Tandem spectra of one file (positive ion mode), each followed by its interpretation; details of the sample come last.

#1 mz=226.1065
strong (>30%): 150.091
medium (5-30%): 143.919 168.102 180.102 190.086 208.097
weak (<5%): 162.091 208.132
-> Ion C11H16NO4+, likely [M+H]+ of C11H15NO4; structure open. Estimated probability 0.96. RT = 221 s.
Peak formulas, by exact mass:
- 150.091: C9H12NO+ loss of C2H4O3
- 168.102: C9H14NO2+ loss of C2H2O2
- 180.102: C10H14NO2+ loss of CH2O2
- 190.086: C11H12NO2+ loss of 2 H2O
- 208.097: C11H14NO3+ loss of H2O

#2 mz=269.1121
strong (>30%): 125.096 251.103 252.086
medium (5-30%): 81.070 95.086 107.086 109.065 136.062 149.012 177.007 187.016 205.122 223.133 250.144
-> Composition C12H17N2O5+; not identified further. Estimated probability 0.98. RT = 225 s.
Peak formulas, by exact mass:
- 81.070: C6H9+ loss of C6H8N2O5
- 95.086: C7H11+ loss of C5H6N2O5
- 107.086: C8H11+ loss of C4H6N2O5
- 109.065: C7H9O+ loss of C5H8N2O4
- 125.096: C8H13O+ loss of C4H4N2O4
- 251.103: C12H15N2O4+ loss of H2O
- 252.086: C12H14NO5+ loss of NH3

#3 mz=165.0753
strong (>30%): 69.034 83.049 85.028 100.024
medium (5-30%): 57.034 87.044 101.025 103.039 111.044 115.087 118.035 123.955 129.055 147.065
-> Composition C6H13O5+; not identified further. Estimated probability 1.00. RT = 226 s.
Peak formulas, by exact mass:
- 57.034: C3H5O+ loss of C3H8O4
- 69.034: C4H5O+ loss of C2H8O4
- 83.049: C5H7O+ loss of CH6O4
- 85.028: C4H5O2+ loss of C2H8O3
- 87.044: C4H7O2+ loss of C2H6O3
- 103.039: C4H7O3+ loss of C2H6O2
- 111.044: C6H7O2+ loss of 3 H2O
- 129.055: C6H9O3+ loss of 2 H2O
- 147.065: C6H11O4+ loss of H2O

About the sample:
Sample origin: Equus quagga boehmi
Acquired on: Q Exactive
Extract: 50% methanol
Method: LC-MS/MS, Q Exactive, DDA
Material: feces
Dataset: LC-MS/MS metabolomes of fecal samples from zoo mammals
